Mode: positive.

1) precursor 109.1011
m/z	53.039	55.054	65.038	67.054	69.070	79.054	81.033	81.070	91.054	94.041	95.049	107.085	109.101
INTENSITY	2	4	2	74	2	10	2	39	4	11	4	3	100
ion	-	C4H7+ (C4H6 lost)	-	C5H7+ (C3H6 lost)	-	C6H7+ (C2H6 lost)	-	C6H9+ (C2H4 lost)	-	-	-	-	precursor
ID: Ion formula C8H13+; adduct and structure open. RT = 14.6 min

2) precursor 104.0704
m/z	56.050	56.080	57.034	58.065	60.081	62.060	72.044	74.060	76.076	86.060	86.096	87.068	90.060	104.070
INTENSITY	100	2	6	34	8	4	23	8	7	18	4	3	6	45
ion	C3H6N+ (CH4O2 lost)	-	C3H5O+ (CH5NO lost)	C3H8N+ (CH2O2 lost)	C3H10N+ (CO2 lost)	-	C3H6NO+ (CH4O lost)	C3H8NO+ (CH2O lost)	C3H10NO+ (CO lost)	C4H8NO+ (H2O lost)	-	-	-	precursor
ID: Ion formula C4H10NO2+; adduct and structure open. RT = 14.6 min

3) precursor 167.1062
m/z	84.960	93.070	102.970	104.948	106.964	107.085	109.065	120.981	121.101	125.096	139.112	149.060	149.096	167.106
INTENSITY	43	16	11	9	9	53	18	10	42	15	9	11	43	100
ion	-	C7H9+ (C3H6O2 lost)	-	-	-	C8H11+ (C2H4O2 lost)	C7H9O+ (C3H6O lost)	-	C9H13+ (CH2O2 lost)	C8H13O+ (C2H2O lost)	C9H15O+ (CO lost)	-	C10H13O+ (H2O lost)	precursor
ID: Ion formula C10H15O2+; adduct and structure open. RT = 14.6 min

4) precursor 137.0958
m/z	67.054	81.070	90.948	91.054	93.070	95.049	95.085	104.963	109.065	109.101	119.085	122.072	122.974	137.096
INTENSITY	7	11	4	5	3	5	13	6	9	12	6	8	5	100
ion	C5H7+ (C4H6O lost)	C6H9+ (C3H4O lost)	-	C7H7+ (C2H6O lost)	C7H9+ (C2H4O lost)	C6H7O+ (C3H6 lost)	C7H11+ (C2H2O lost)	-	C7H9O+ (C2H4 lost)	C8H13+ (CO lost)	C9H11+ (H2O lost)	C8H10O+•	-	precursor
ID: Ion formula C9H13O+; adduct and structure open. RT = 14.6 min

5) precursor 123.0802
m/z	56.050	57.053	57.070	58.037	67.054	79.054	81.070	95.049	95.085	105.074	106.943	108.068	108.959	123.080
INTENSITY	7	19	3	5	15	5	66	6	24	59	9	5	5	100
ion	-	-	C4H9+ (C4H2O lost)	-	C5H7+ (C3H4O lost)	C6H7+ (C2H4O lost)	C6H9+ (C2H2O lost)	C6H7O+ (C2H4 lost)	C7H11+ (CO lost)	-	-	-	-	precursor
ID: C8H11O+; most likely C8H10O as [M+H]+. No structure assigned. RT = 14.6 min.
Chance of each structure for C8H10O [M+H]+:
  4-Ethylphenol, CCc1ccc(O)cc1 0.06
  2-Methylbenzyl alcohol, Cc1ccccc1CO 0.05
  2-Ethylphenol, CCc1ccccc1O 0.03
  other 0.86

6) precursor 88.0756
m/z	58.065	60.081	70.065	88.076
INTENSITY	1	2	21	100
ion	C3H8N+ (CH2O lost)	C3H10N+ (CO lost)	C4H8N+ (H2O lost)	precursor
ID: C4H10NO+; most likely C4H9NO as [M+H]+. No structure assigned. RT = 14.6 min.
Chance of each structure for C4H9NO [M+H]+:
  2-(1-Aziridinyl)ethanol, OCCN1CC1 0.18
  (1-methylaziridin-2-yl)methanol, CN1CC1CO 0.10
  2-(methylamino)prop-2-en-1-ol, C=C(CO)NC 0.07
  other 0.65

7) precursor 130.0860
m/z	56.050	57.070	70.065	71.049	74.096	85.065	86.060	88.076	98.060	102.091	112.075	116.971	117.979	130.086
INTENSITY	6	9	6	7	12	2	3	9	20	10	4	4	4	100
ion	C3H6N+ (C3H6O2 lost)	C4H9+ (C2H3NO2 lost)	C4H8N+ (C2H4O2 lost)	C4H7O+ (C2H5NO lost)	C4H12N+ (C2O2 lost)	C5H9O+ (CH3NO lost)	C4H8NO+ (C2H4O lost)	C4H10NO+ (C2H2O lost)	C5H8NO+ (CH4O lost)	C5H12NO+ (CO lost)	C6H10NO+ (H2O lost)	-	-	precursor
ID: Ion formula C6H12NO2+; adduct and structure open. RT = 14.6 min

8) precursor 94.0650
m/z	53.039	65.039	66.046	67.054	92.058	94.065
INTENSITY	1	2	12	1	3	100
ion	C4H5+ (C2H3N lost)	C5H5+ (CH3N lost)	-	C5H7+ (HCN lost)	-	precursor
ID: Ion formula C6H8N+; adduct and structure open. Class: Benzene and substituted derivatives. RT = 14.6 min

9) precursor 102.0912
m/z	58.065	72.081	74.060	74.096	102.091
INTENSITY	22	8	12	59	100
ion	C3H8N+ (C2H4O lost)	C4H10N+ (CH2O lost)	C3H8NO+ (C2H4 lost)	C4H12N+ (CO lost)	precursor
ID: Ion formula C5H12NO+; adduct and structure open. RT = 14.6 min

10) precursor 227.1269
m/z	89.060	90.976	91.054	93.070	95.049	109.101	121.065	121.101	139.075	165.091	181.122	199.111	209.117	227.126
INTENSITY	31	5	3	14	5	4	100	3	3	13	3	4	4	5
ion	C4H9O2+	-	-	C7H9+	C6H7O+	C8H13+	C8H9O+	-	-	C10H13O2+ (C2H6O2 lost)	-	-	C12H17O3+ (H2O lost)	precursor
ID: Ion formula C12H19O4+; adduct and structure open. RT = 14.7 min

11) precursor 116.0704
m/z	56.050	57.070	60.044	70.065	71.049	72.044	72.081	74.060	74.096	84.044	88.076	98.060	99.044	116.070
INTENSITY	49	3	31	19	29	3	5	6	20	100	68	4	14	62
ion	C3H6N+ (C2H4O2 lost)	-	C2H6NO+ (C3H4O lost)	C4H8N+ (CH2O2 lost)	C4H7O+ (CH3NO lost)	-	C4H10N+ (CO2 lost)	C3H8NO+ (C2H2O lost)	-	C4H6NO+ (CH4O lost)	C4H10NO+ (CO lost)	-	C5H7O2+ (NH3 lost)	precursor
ID: Ion formula C5H10NO2+; adduct and structure open. RT = 14.7 min

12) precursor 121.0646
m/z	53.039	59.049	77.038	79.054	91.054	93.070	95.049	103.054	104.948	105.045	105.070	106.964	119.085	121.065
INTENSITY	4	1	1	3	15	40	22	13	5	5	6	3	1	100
ion	C4H5+ (C4H4O lost)	-	-	C6H7+ (C2H2O lost)	C7H7+ (CH2O lost)	C7H9+ (CO lost)	C6H7O+ (C2H2 lost)	C8H7+ (H2O lost)	-	-	-	-	-	precursor
ID: Ion formula C8H9O+; adduct and structure open. RT = 14.7 min

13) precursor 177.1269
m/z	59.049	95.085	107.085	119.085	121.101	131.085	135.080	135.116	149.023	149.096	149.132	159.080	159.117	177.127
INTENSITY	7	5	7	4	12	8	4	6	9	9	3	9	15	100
ion	C3H7O+	C7H11+ (C5H6O lost)	C8H11+ (C4H6O lost)	C9H11+ (C3H6O lost)	C9H13+ (C3H4O lost)	C10H11+ (C2H6O lost)	C9H11O+ (C3H6 lost)	C10H15+ (C2H2O lost)	-	C10H13O+ (C2H4 lost)	C11H17+ (CO lost)	-	C12H15+ (H2O lost)	precursor
ID: Ion formula C12H17O+; adduct and structure open. RT = 14.7 min

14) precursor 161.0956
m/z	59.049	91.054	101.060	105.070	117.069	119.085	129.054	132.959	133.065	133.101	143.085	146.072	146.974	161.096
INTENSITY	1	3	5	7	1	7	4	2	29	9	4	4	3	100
ion	-	C7H7+ (C4H6O lost)	-	C8H9+ (C3H4O lost)	-	C9H11+ (C2H2O lost)	-	-	C9H9O+ (C2H4 lost)	C10H13+ (CO lost)	C11H11+ (H2O lost)	C10H10O+•	-	precursor
ID: Ion formula C11H13O+; adduct and structure open. RT = 14.7 min

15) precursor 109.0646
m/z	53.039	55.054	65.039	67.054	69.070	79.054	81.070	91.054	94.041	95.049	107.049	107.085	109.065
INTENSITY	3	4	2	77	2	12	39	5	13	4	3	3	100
ion	-	C4H7+ (C3H2O lost)	-	C5H7+ (C2H2O lost)	-	C6H7+ (CH2O lost)	C6H9+ (CO lost)	C7H7+ (H2O lost)	C6H6O+•	C6H7O+ (CH2 lost)	-	-	precursor
ID: Ion formula C7H9O+; adduct and structure open. RT = 14.7 min

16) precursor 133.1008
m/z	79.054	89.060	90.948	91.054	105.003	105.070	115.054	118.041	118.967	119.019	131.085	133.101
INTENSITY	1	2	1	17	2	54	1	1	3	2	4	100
ion	-	-	-	C7H7+ (C3H6 lost)	-	C8H9+ (C2H4 lost)	-	-	-	-	-	precursor
ID: Ion formula C10H13+; adduct and structure open. RT = 14.7 min

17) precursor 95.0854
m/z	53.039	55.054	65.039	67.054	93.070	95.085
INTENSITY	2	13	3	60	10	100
ion	-	C4H7+ (C3H4 lost)	C5H5+ (C2H6 lost)	C5H7+ (C2H4 lost)	-	precursor
ID: Ion formula C7H11+; adduct and structure open. RT = 14.7 min

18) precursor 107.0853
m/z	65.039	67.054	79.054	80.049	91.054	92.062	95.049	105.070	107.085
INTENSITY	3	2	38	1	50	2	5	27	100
ion	C5H5+ (C3H6 lost)	-	C6H7+ (C2H4 lost)	-	C7H7+ (CH4 lost)	-	-	-	precursor
ID: Ion formula C8H11+; adduct and structure open. RT = 14.7 min

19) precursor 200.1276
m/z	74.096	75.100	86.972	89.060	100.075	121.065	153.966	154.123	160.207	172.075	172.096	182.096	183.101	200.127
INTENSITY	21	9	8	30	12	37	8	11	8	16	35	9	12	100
ion	-	-	-	C4H9O2+	-	C8H9O+ (C2H9NO2 lost)	-	C9H16NO+ (CH2O2 lost)	-	-	C8H14NO3+ (C2H4 lost)	-	C10H15O3+ (NH3 lost)	precursor
ID: Ion formula probably C10H18NO3+. RT = 14.8 min

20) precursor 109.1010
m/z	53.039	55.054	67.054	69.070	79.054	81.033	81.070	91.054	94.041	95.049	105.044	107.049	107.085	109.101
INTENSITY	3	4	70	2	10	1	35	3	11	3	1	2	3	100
ion	-	C4H7+ (C4H6 lost)	C5H7+ (C3H6 lost)	-	C6H7+ (C2H6 lost)	-	C6H9+ (C2H4 lost)	-	-	-	-	-	-	precursor
ID: Ion formula C8H13+; adduct and structure open. RT = 14.8 min

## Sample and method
Instrument: Q Exactive HF
Study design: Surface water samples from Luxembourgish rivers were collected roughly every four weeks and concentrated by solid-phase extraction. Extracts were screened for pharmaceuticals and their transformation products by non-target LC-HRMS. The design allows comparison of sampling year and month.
Setting: river, Luxembourg monitoring
Material: river surface water
Method: LC-HRMS Q Exactive HF, positive mode
Extract: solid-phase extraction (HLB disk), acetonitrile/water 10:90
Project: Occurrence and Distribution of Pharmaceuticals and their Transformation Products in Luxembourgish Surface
